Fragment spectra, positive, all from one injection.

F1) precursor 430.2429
191.1784 100 C14H23+
81.0702 70 C6H9+
135.1164 45 C10H15+
137.1311 43
219.1731 38 C15H23O+
109.1015 35 C8H13+
121.0999 31
107.0856 22 C8H11+
155.1056 17 C9H15O2+
192.1794 12
123.1162 12 C9H15+
177.1633 11 C13H21+
95.0861 11 C7H11+
141.0897 11 C8H13O2+
123.0809 10 C8H11O+
181.1180 9
163.1112 9 C11H15O+
74.0963 8
ID: Likely formula C21H32O8 ([M+NH4]+, ion C21H36NO8+).

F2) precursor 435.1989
259.1656 100 C15H24NaO2+ loss of C6H8O6
199.0199 75
435.1969 20 C21H32NaO8+ (precursor)
181.0093 18
217.0282 5
55.0540 5 C4H7+
57.0328 5 C3H5O+
417.1873 5 C21H30NaO7+ loss of H2O
253.1309 5
ID: Likely formula C21H32O8 ([M+Na]+, ion C21H32NaO8+).

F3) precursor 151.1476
67.0547 100 C5H7+ loss of C6H12
95.0851 86 C7H11+ loss of C4H8
57.0700 80 C4H9+ loss of C7H10
43.0549 61 C3H7+ loss of C8H12
109.1008 56 C8H13+ loss of C3H6
41.0386 25 C3H5+ loss of C8H14
81.0698 23 C6H9+ loss of C5H10
55.0540 23 C4H7+ loss of C7H12
69.0700 13 C5H9+ loss of C6H10
93.0701 13 C7H9+ loss of C4H10
105.0690 10
91.0528 7
121.1006 6 C9H13+ loss of C2H6
79.0546 6 C6H7+ loss of C5H12
65.0378 6 C5H5+ loss of C6H14
123.1158 5 C9H15+ loss of C2H4
77.0374 5
107.0474 5
ID: Composition C11H19+; not identified further.

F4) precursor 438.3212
438.3181 100 C25H44NO5+ (precursor)
85.0285 11 C4H5O2+
81.0695 9 C6H9+
133.1003 6 C10H13+
95.0849 6 C7H11+
60.0810 6 C3H10N+
217.1946 5 C16H25+
71.0491 5 C4H7O+
109.1015 5 C8H13+
97.0645 5 C6H9O+
123.1160 5 C9H15+
67.0547 5 C5H7+
144.1018 4 C7H14NO2+
213.0742 4
119.0860 3 C9H11+
137.1320 3 C10H17+
235.2045 3 C16H27O+
91.0554 2
ID: [M+H]+ of CAR 18:3;O, C25H43NO5 (rule-based lipid annotation).

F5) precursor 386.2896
99.0439 100 C5H7O2+
131.0695 43 C6H11O3+
101.0598 42 C5H9O2+
71.0495 31 C4H7O+
129.0545 27 C6H9O3+
131.0813 24
189.1631 21 C14H21+ loss of C7H19NO5
95.0853 15 C7H11+
119.0846 11 C9H11+
161.0959 10 C11H13O+
117.0698 10 C9H9+
139.0760 10 C8H11O2+
105.0698 9 C8H9+
81.0705 8 C6H9+
109.1015 7 C8H13+
241.1942 7 C18H25+ loss of C3H15NO5
93.0714 7
157.1012 6 C12H13+
ID: Likely formula C21H36O5 ([M+NH4]+, ion C21H40NO5+).

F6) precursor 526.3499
526.3490 100 C25H53NO8P+ (precursor)
184.0732 85 C5H15NO4P+
104.1072 75 C5H14NO+
508.3369 30 C25H51NO7P+ loss of H2O
219.1716 18
308.1608 10 C13H27NO5P+
350.2724 6
351.2835 5
287.1990 5 C19H27O2+
44.0502 4 C2H6N+
385.2732 4
145.0936 3
ID: Composition C25H53NO8P+; not identified further.

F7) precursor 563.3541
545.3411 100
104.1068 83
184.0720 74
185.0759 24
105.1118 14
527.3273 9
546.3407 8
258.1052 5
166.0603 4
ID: Unassigned.

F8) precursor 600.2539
600.2516 100 C29H33F3N7O4+ (precursor)
582.2399 87 C29H31F3N7O3+ loss of H2O
299.1349 17
470.2272 8
582.3213 8
317.2026 8
313.1155 7 C15H16F3N2O2+
298.1255 7
583.2377 7
297.1217 7
286.1261 6
86.0960 6 C5H12N+
184.0732 6
315.1283 6
104.1074 6 C5H14NO+
60.0813 6 C3H10N+
532.2877 5
506.3084 5
ID: Formula only (level 4): C29H32F3N7O4, [M+H]+.

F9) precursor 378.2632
117.0693 100 C9H9+
81.0700 96 C6H9+
67.0547 74 C5H7+
95.0862 70 C7H11+
131.0853 64 C10H11+
91.0544 59 C7H7+
93.0693 47 C7H9+
145.1019 44 C11H13+
133.1000 43 C10H13+
143.0852 41 C11H11+
119.0853 40 C9H11+
157.1000 38 C12H13+
187.1472 37 C14H19+ loss of C8H17NO4
155.0856 35 C12H11+
107.0856 31 C8H11+
135.1164 30 C10H15+
55.0550 28 C4H7+
105.0693 27 C8H9+
ID: Composition C22H36NO4+; not identified further.

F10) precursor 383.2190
383.2188 100 C22H32NaO4+ (precursor)
365.2072 65 C22H30NaO3+ loss of H2O
347.1924 16
177.0526 7 C8H10NaO3+
227.1018 7
85.0278 7 C4H5O2+
347.2318 7
347.2713 6
118.9877 6
46.0651 5
119.0859 5 C9H11+
155.1063 5 C9H15O2+
145.0964 5
70.0639 4
366.2103 4
251.1738 4
213.1222 4
109.0959 4
ID: Composition C22H32NaO4+; not identified further.
Structure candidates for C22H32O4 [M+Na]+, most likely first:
Iloprost, CC#CCC(C)C(O)C=CC1C(O)CC2CC(=CCCCC(=O)O)CC21 (26%)
not listed (74%)

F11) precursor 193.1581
43.0184 100 C2H3O+ loss of C11H18
43.0551 87
81.0696 77 C6H9+ loss of C7H12O
95.0855 70 C7H11+ loss of C6H10O
109.1017 43 C8H13+ loss of C5H8O
55.0550 37 C4H7+ loss of C9H14O
91.0530 35
193.1584 33 C13H21O+ (precursor)
57.0694 30 C4H9+ loss of C9H12O
123.0791 28
95.0489 25 C6H7O+ loss of C7H14
71.0858 22 C5H11+ loss of C8H10O
69.0684 22
137.0937 18
67.0551 17 C5H7+ loss of C8H14O
133.1025 17
83.0853 15 C6H11+ loss of C7H10O
85.0633 14
ID: Composition C13H21O+; not identified further.
Structure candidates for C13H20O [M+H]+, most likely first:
Myrac aldehyde, CC(C)=CCCC1=CCC(C=O)CC1 (14%)
Isospirene, CC1=CCC(C)C(C)C12C=CC(C)O2 (3%)
1,4,4,7a-tetramethyl-2,4,5,7a-tetrahydro-1H-inden-2-ol, CC1C(O)C=C2C(C)(C)CC=CC21C (3%)
not listed (80%)

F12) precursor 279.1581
149.0231 100 C8H5O3+ loss of C8H18O
219.1727 12
95.0857 11 C7H11+ loss of C9H12O4
57.0704 6 C4H9+
81.0698 6 C6H9+ loss of C10H14O4
67.0550 6 C5H7+
ID: Formula C16H22O4, ion [M+H]+. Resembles Dibutyl phthalate (CCCCOC(=O)c1ccccc1C(=O)OCCCC) but not peak for peak; possibly an isomer. The isomer Diisobutyl phthalate (CC(C)COC(=O)c1ccccc1C(=O)OCC(C)C) fits about as well.

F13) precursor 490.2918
104.1070 100 C5H14NO+
184.0728 71 C5H15NO4P+
490.2917 45 C24H45NO7P+ (precursor)
86.0948 5
472.2784 5
101.0608 4
ID: Fragments are those of a lysophosphatidylcholine. Mass fits LPC 16:3, C24H44NO7P, as [M+H]+. The chain is known only by its carbons and double bonds.

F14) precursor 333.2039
165.0901 100 C10H13O2+ loss of C10H16O2
203.1059 25 C13H15O2+ loss of C7H14O2
149.0959 17 C10H13O+ loss of C10H16O3
283.1681 15 C19H23O2+ loss of CH6O2
177.0912 13 C11H13O2+ loss of C9H16O2
97.1007 12 C7H13+
333.2016 11 C20H29O4+ (precursor)
55.0541 11 C4H7+
301.1770 10
273.1850 9 C18H25O2+ loss of C2H4O2
125.0964 8 C8H13O+
137.0952 8 C9H13O+ loss of C11H16O3
189.0902 8 C12H13O2+ loss of C8H16O2
121.0996 7
93.0698 7 C7H9+
191.1067 7 C12H15O2+ loss of C8H14O2
205.1213 7 C13H17O2+ loss of C7H12O2
273.1449 7
ID: Likely formula C20H28O4 ([M+H]+, ion C20H29O4+).

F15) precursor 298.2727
280.2632 100 C18H34NO+ loss of H2O
67.0547 43 C5H7+
56.0500 34 C3H6N+
161.1297 30
81.0707 24 C6H9+
95.0841 22
93.0698 22 C7H9+
91.0528 21
55.0542 19 C4H7+
43.0541 18 C3H7+
79.0558 15
271.1433 15
262.1892 15
250.2511 15
123.0422 13
119.0857 13 C9H11+ loss of C9H25NO2
96.0517 13
110.0676 11
ID: Composition C18H36NO2+; not identified further.

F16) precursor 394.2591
81.0337 100 C5H5O+
131.0852 50 C10H11+
85.0279 47 C4H5O2+
117.0702 44 C9H9+
145.1011 44 C11H13+
60.0820 43
142.9481 40
133.1004 39 C10H13+
69.0704 38 C5H9+
81.0695 36 C6H9+
143.0849 33 C11H11+
105.0705 32 C8H9+
107.0857 29 C8H11+
119.0844 26 C9H11+
111.0431 26 C6H7O2+
95.0844 24 C7H11+
137.0573 24
121.1006 24 C9H13+
ID: acylcarnitine; CAR 15:4;O; C22H35NO5; [M+H]+.

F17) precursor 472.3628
472.3610 100 C26H50NO6+ (precursor)
85.0282 19 C4H5O2+
311.2563 14 C19H35O3+ loss of C7H15NO3
123.1157 8 C9H15+
43.0551 7 C3H7+
95.0867 7
70.0641 6 C4H8N+
293.2390 6
454.2921 6
247.2430 5
129.0949 5
297.2026 5
159.1127 5
60.0810 5 C3H10N+
173.1535 4 C10H21O2+
176.1490 4
198.0986 4
283.1839 4
ID: Level 3: CAR 19:1;O2 | C26H49NO6 | [M+H]+.

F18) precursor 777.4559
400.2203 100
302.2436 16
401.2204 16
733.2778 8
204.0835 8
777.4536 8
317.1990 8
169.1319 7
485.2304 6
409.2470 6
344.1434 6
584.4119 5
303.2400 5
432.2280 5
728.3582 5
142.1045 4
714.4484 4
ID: Unknown.

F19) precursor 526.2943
385.2725 100 C25H37O3+ loss of C2H8NO4P
44.0501 14 C2H6N+
386.2769 14
526.2947 13 C27H45NO7P+ (precursor)
351.2809 11
81.0698 11 C6H9+
159.1145 11
350.2710 10
117.0693 9 C9H9+
83.0855 8 C6H11+
95.0855 8 C7H11+
91.0558 7
171.1150 7
184.0716 7
143.0829 7
86.0958 6 C5H12N+
157.1011 6 C12H13+
111.0810 6 C7H11O+
ID: Precursor ion composition C27H45NO7P+; no structure assigned.

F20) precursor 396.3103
85.0288 100 C4H5O2+
396.3109 76 C23H42NO4+ (precursor)
235.2022 18
94.0313 14
60.0809 12 C3H10N+
193.1939 11 C14H25+
67.0541 9 C5H7+
133.1005 8 C10H13+
97.1021 8
161.1295 8
57.0719 7
57.0334 7 C3H5O+
83.0876 7
179.0157 7
144.1012 7 C7H14NO2+
69.0708 7
85.0632 6
43.0544 6 C3H7+
ID: Composition C23H42NO4+; not identified further.

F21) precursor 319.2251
189.1631 100 C14H21+ loss of C6H10O3
105.0698 58 C8H9+
119.0854 57 C9H11+
133.1002 32 C10H13+ loss of C10H18O3
91.0541 29 C7H7+
87.0431 28 C4H7O2+
123.0800 19 C8H11O+ loss of C12H20O2
81.0694 17 C6H9+
115.0386 16 C5H7O3+
93.0704 16 C7H9+
157.1000 15 C12H13+ loss of C8H18O3
301.2144 15 C20H29O2+ loss of H2O
69.0701 14 C5H9+
57.0703 13 C4H9+
67.0547 13 C5H7+
107.0856 13 C8H11+
55.0550 13 C4H7+
109.1007 13 C8H13+
ID: Likely formula C20H30O3 ([M+H]+, ion C20H31O3+).

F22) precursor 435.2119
321.1425 100 C12H27NaO6P+ loss of C6H10O2
146.9815 18 C2H5NaO4P+
115.0758 12 C6H11O2+
203.0434 7 C6H13NaO4P+
221.0536 7 C6H15NaO5P+
ID: Likely formula C18H37O8P ([M+Na]+, ion C18H37NaO8P+).
Structure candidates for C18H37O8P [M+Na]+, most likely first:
bis(2-butoxyethyl) 2-(4-oxobutoxy)ethyl phosphate, CCCCOCCOP(=O)(OCCOCCCC)OCCOCCCC=O (11%)
CCCCOCCOP(=O)(OCCOCCCC)OCCOC(=O)CCC (in silico) (8%)
CCCCOCCOP(=O)(OCCOCCCC)OCCOC(=O)C(C)C (in silico) (3%)
not listed (78%)

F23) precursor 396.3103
396.3090 100 C23H42NO4+ (precursor)
85.0284 96 C4H5O2+
60.0812 20 C3H10N+
69.0700 8 C5H9+
95.0858 7 C7H11+
83.0855 7 C6H11+
337.2341 7
140.0102 7
97.1002 6 C7H13+
85.0649 5 C5H9O+
123.0794 5 C8H11O+
217.1907 5
105.0688 5 C8H9+
100.1132 4
191.1768 4
147.1157 4 C11H15+
ID: Composition C23H42NO4+; not identified further. Likely class: Fatty Acyls.

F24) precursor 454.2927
184.0720 100 C5H15NO4P+
104.1070 95 C5H14NO+
454.2912 33 C21H45NO7P+ (precursor)
86.0962 10 C5H12N+
436.2805 7 C21H43NO6P+ loss of H2O
124.9984 4
ID: lysophosphatidylcholine; LPC 13:0; C21H44NO7P; [M+H]+. The spectrum gives chain length, not branching or attachment site.

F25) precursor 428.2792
428.2785 100 C26H38NO4+ (precursor)
353.2461 79 C24H33O2+ loss of C2H5NO2
335.2354 40 C24H31O+ loss of C2H7NO3
76.0395 37 C2H6NO2+
199.1478 31 C15H19+
292.1892 24 C17H26NO3+ loss of C9H12O
410.2674 23 C26H36NO3+ loss of H2O
133.1007 23 C10H13+
100.1119 21 C6H14N+
97.0653 21 C6H9O+
217.1553 20
177.1276 18 C12H17O+
293.1859 16
229.1560 15
252.1580 14 C14H22NO3+ loss of C12H16O
158.0790 14
157.1001 13 C12H13+
317.2247 12 C24H29+ loss of C2H9NO4
ID: Composition C26H38NO4+; not identified further. Likely class: Steroids and steroid derivatives.

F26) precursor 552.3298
104.1071 100 C5H14NO+
184.0727 99 C5H15NO4P+
464.2404 36 C21H39NO8P+ loss of C5H12O
518.3206 19
86.0961 18 C5H12N+
534.3146 17
59.0729 7
124.9992 7 C2H6O4P+
60.0811 6 C3H10N+
363.0895 6
446.2223 5
535.3189 5
434.2313 5
454.2636 5
185.0731 4
323.2554 4
516.3038 4
ID: Likely formula C26H50NO9P ([M+H]+, ion C26H51NO9P+).

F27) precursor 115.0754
43.0549 100 C3H7+ loss of C3H4O2
71.0496 18 C4H7O+ loss of C2H4O
57.9354 13
41.0389 9 C3H5+ loss of C3H6O2
69.9342 8
73.9309 7
115.0748 6 C6H11O2+ (precursor)
72.9371 4
ID: Composition C6H11O2+; not identified further.

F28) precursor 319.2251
105.0693 100 C8H9+
189.1606 96
87.0439 76 C4H7O2+
119.0854 62 C9H11+
131.0853 49 C10H11+ loss of C10H20O3
67.0546 43 C5H7+
91.0534 41 C7H7+
81.0693 37 C6H9+
301.2173 30
135.1154 29
115.0382 29 C5H7O3+
43.0187 29 C2H3O+
121.1010 29 C9H13+ loss of C11H18O3
93.0689 29 C7H9+
133.0995 28
157.1011 28 C12H13+ loss of C8H18O3
319.2223 25 C20H31O3+ (precursor)
97.0642 24 C6H9O+
ID: Composition C20H31O3+; not identified further.
Structure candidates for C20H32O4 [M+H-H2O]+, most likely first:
CCCCCC(O)C=CC1CCC(O)C1CC#CCCCC(=O)O (11%)
not listed (89%)

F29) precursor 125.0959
43.0183 100 C2H3O+ loss of C6H10
55.0548 86 C4H7+ loss of C4H6O
79.0541 48 C6H7+ loss of C2H6O
41.0386 32 C3H5+ loss of C5H8O
91.0541 26 C7H7+ loss of CH6O
69.0335 26 C4H5O+ loss of C4H8
107.0860 23 C8H11+ loss of H2O
110.0714 22
125.0976 18
67.0555 15
106.9536 14
83.0499 13 C5H7O+ loss of C3H6
105.0696 12
68.9821 12
67.9341 11
45.0337 11 C2H5O+ loss of C6H8
69.0697 7 C5H9+ loss of C3H4O
55.0174 7 C3H3O+ loss of C5H10
ID: Composition C8H13O+; not identified further.

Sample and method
Organism: Homo sapiens
MS platform: 6545 Q-TOF LC/MS
Dataset: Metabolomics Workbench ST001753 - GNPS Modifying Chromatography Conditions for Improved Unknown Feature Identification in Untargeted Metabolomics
